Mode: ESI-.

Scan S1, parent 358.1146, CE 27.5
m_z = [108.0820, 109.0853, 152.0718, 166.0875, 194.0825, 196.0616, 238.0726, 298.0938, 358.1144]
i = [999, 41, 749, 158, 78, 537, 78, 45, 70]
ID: Ion C15H20NO9-, likely [M-H]- of C15H21NO9; structure open. Confidence 0.98.
Peaks: 108.0820 = C7H10N-; 152.0718 = C8H10NO2-; 166.0875 = C9H12NO2-; 194.0825 = C10H12NO3-; 196.0616 = C9H10NO4-; 238.0726 = C11H12NO5-; 298.0938 = C13H16NO7-; 358.1144 = C15H20NO9- (precursor)

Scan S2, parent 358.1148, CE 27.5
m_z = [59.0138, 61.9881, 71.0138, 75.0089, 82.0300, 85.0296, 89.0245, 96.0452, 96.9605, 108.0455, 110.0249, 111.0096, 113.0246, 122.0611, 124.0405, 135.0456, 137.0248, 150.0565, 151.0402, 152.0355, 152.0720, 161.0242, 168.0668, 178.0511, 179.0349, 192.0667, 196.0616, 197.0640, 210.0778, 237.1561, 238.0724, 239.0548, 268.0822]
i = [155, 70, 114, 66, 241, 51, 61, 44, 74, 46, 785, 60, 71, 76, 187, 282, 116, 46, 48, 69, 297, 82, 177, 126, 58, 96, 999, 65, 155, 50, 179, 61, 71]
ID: Ion formula C15H20NO9-; adduct and structure open. Confidence 0.98.
Peaks: 59.0138 = C2H3O2-; 71.0138 = C3H3O2-; 75.0089 = C2H3O3-; 82.0300 = C4H4NO-; 85.0296 = C4H5O2-; 89.0245 = C3H5O3-; 96.0452 = C5H6NO-; 108.0455 = C6H6NO-; 110.0249 = C5H4NO2-; 111.0096 = C5H3O3-; 113.0246 = C5H5O3-; 122.0611 = C7H8NO-; 124.0405 = C6H6NO2-; 135.0456 = C8H7O2-; 137.0248 = C7H5O3-; 150.0565 = C8H8NO2-; 151.0402 = C8H7O3-; 152.0355 = C7H6NO3-; 152.0720 = C8H10NO2-; 161.0242 = C9H5O3-; 168.0668 = C8H10NO3-; 178.0511 = C9H8NO3-; 179.0349 = C9H7O4-; 192.0667 = C10H10NO3-; 196.0616 = C9H10NO4-; 210.0778 = C10H12NO4-; 238.0724 = C11H12NO5-

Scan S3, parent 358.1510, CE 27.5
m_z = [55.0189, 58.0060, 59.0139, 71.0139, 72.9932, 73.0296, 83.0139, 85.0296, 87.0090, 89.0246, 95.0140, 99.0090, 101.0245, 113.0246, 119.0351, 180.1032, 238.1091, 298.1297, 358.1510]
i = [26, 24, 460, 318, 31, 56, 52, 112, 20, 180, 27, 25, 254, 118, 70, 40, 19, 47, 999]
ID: Ion formula C16H24NO8-; adduct and structure open. Confidence 0.97.
Peaks: 55.0189 = C3H3O-; 59.0139 = C2H3O2-; 71.0139 = C3H3O2-; 72.9932 = C2HO3-; 73.0296 = C3H5O2-; 83.0139 = C4H3O2-; 85.0296 = C4H5O2-; 87.0090 = C3H3O3-; 89.0246 = C3H5O3-; 95.0140 = C5H3O2-; 99.0090 = C4H3O3-; 101.0245 = C4H5O3-; 113.0246 = C5H5O3-; 119.0351 = C4H7O4-; 180.1032 = C10H14NO2-; 238.1091 = C12H16NO4-; 298.1297 = C14H20NO6-; 358.1510 = C16H24NO8- (precursor)

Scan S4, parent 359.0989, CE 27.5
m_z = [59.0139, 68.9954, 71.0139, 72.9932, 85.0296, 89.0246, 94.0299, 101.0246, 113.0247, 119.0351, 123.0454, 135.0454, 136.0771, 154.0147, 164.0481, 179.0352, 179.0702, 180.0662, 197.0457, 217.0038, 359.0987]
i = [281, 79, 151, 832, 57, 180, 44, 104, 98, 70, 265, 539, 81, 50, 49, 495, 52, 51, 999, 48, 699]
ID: Ion C15H19O10-, likely [M-H]- of C15H20O10; structure open. Confidence 0.96.
Peaks: 59.0139 = C2H3O2-; 71.0139 = C3H3O2-; 72.9932 = C2HO3-; 85.0296 = C4H5O2-; 89.0246 = C3H5O3-; 101.0246 = C4H5O3-; 113.0247 = C5H5O3-; 119.0351 = C4H7O4-; 123.0454 = C7H7O2-; 135.0454 = C8H7O2-; 179.0352 = C9H7O4-; 197.0457 = C9H9O5-; 359.0987 = C15H19O10- (precursor)

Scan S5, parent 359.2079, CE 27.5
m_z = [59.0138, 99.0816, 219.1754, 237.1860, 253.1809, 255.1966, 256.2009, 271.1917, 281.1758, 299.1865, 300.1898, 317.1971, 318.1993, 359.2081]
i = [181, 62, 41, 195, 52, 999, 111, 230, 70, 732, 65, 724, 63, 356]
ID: Ion formula C18H31O7-; adduct and structure open. Confidence 1.00.
Peaks: 59.0138 = C2H3O2-; 99.0816 = C6H11O-; 219.1754 = C15H23O-; 237.1860 = C15H25O2-; 253.1809 = C15H25O3-; 255.1966 = C15H27O3-; 271.1917 = C15H27O4-; 281.1758 = C16H25O4-; 299.1865 = C16H27O5-; 317.1971 = C16H29O6-; 359.2081 = C18H31O7- (precursor)

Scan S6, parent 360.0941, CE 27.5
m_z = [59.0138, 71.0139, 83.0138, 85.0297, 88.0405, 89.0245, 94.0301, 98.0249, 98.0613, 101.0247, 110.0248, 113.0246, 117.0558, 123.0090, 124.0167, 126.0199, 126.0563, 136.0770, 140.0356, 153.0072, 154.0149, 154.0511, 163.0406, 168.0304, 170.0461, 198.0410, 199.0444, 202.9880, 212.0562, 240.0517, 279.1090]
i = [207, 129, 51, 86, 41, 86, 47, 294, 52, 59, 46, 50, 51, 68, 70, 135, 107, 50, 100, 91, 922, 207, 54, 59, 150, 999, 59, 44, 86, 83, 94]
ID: Ion C14H18NO10-, likely [M-H]- of C14H19NO10; structure open. Confidence 0.77.
Peaks: 59.0138 = C2H3O2-; 71.0139 = C3H3O2-; 83.0138 = C4H3O2-; 85.0297 = C4H5O2-; 88.0405 = C3H6NO2-; 89.0245 = C3H5O3-; 94.0301 = C5H4NO-; 98.0249 = C4H4NO2-; 98.0613 = C5H8NO-; 101.0247 = C4H5O3-; 110.0248 = C5H4NO2-; 113.0246 = C5H5O3-; 117.0558 = C5H9O3-; 126.0199 = C5H4NO3-; 126.0563 = C6H8NO2-; 136.0770 = C8H10NO-; 140.0356 = C6H6NO3-; 154.0149 = C6H4NO4-; 154.0511 = C7H8NO3-; 163.0406 = C9H7O3-; 168.0304 = C7H6NO4-; 170.0461 = C7H8NO4-; 198.0410 = C8H8NO5-; 212.0562 = C9H10NO5-; 240.0517 = C10H10NO6-

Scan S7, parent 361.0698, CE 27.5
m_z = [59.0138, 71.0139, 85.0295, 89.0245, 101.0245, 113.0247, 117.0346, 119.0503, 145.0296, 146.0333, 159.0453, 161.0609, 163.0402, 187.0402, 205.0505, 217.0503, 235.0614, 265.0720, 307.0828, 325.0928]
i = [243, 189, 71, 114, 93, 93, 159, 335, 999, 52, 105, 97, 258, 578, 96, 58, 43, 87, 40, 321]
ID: Ion C15H18ClO8-, likely [M+Cl]- of C15H18O8; structure open. Class: Cinnamic acids and derivatives. Confidence 0.97.
Peaks: 59.0138 = C2H3O2-; 71.0139 = C3H3O2-; 85.0295 = C4H5O2-; 89.0245 = C3H5O3-; 101.0245 = C4H5O3-; 113.0247 = C5H5O3-; 117.0346 = C8H5O-; 119.0503 = C8H7O-; 145.0296 = C9H5O2-; 159.0453 = C10H7O2-; 161.0609 = C10H9O2-; 163.0402 = C9H7O3-; 187.0402 = C11H7O3-; 205.0505 = C11H9O4-; 217.0503 = C12H9O4-; 235.0614 = C12H11O5-; 265.0720 = C13H13O6-; 307.0828 = C15H15O7-; 325.0928 = C15H17O8-
Ranked candidates for C15H18O8 [M+Cl]-: O=C(C=Cc1ccc(O)cc1)OC1C(O)OC(CO)C(O)C1O 21%; O=C(C=Cc1ccc(O)cc1)OC1C(CO)OC(O)C(O)C1O 5%; not listed 74%

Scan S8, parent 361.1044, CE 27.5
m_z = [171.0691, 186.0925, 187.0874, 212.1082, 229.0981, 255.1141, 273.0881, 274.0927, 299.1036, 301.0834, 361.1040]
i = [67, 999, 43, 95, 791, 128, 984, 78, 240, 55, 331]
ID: Best formula C17H18N2O7 as [M-H]-; not identified further.
Peaks: 186.0925 = C12H12NO-; 187.0874 = C11H11N2O-; 212.1082 = C14H14NO-; 229.0981 = C13H13N2O2-; 255.1141 = C15H15N2O2-; 273.0881 = C14H13N2O4-; 299.1036 = C16H15N2O4-; 301.0834 = C15H13N2O5-; 361.1040 = C17H17N2O7- (precursor)

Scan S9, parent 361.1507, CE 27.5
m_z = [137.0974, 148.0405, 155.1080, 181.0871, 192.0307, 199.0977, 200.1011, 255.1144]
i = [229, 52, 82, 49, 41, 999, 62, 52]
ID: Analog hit: [(2S,3R,4S,5S,6R)-3,4,5-trihydroxy-6-(hydroxymethyl)oxan-2-yl] (2E,6E)-8-hydroxy-2,6-dimethylocta-2,6-dienoate | CC(=CCO)CCC=C(C)C(=O)OC1OC(CO)C(O)C(O)C1O | [M-H]- | delta +15.9949 | +O. Formula C16H26O9, [M-H]-. The formula is firmer than the structure. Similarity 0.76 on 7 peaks.
Peaks: 137.0974 = C9H13O-; 181.0871 = C10H13O3-; 199.0977 = C10H15O4-

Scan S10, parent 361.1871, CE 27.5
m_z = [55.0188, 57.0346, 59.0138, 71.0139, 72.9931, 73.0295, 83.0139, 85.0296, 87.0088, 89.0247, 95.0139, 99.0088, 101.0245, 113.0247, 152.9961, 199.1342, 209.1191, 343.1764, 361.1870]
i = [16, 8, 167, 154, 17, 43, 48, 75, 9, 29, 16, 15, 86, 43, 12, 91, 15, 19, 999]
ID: Ion C17H29O8-, likely [M-H]- of C17H30O8; structure open. Confidence 0.99.
Peaks: 55.0188 = C3H3O-; 57.0346 = C3H5O-; 59.0138 = C2H3O2-; 71.0139 = C3H3O2-; 72.9931 = C2HO3-; 73.0295 = C3H5O2-; 83.0139 = C4H3O2-; 85.0296 = C4H5O2-; 87.0088 = C3H3O3-; 89.0247 = C3H5O3-; 95.0139 = C5H3O2-; 99.0088 = C4H3O3-; 101.0245 = C4H5O3-; 113.0247 = C5H5O3-; 199.1342 = C11H19O3-; 209.1191 = C12H17O3-; 343.1764 = C17H27O7-; 361.1870 = C17H29O8- (precursor)

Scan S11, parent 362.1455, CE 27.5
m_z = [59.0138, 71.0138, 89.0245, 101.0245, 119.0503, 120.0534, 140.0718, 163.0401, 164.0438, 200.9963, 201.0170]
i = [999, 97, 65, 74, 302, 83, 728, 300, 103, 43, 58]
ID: Ion formula C15H24NO9-; adduct and structure open. Confidence 0.95.
Peaks: 59.0138 = C2H3O2-; 71.0138 = C3H3O2-; 89.0245 = C3H5O3-; 101.0245 = C4H5O3-; 119.0503 = C8H7O-; 140.0718 = C7H10NO2-; 163.0401 = C9H7O3-

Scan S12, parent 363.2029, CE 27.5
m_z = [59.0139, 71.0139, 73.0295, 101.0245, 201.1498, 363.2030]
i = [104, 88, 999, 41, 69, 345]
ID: Ion formula C17H31O8-; adduct and structure open. Class: Fatty Acyls. Confidence 1.00.
Peaks: 59.0139 = C2H3O2-; 71.0139 = C3H3O2-; 73.0295 = C3H5O2-; 101.0245 = C4H5O3-; 201.1498 = C11H21O3-; 363.2030 = C17H31O8- (precursor)

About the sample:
Species named by the depositors: Lygodium japonicum
Acquired on: Q Exactive
Dataset: Reference metabolome of Lygodium japonicum, several tissues, redundant spectra removed
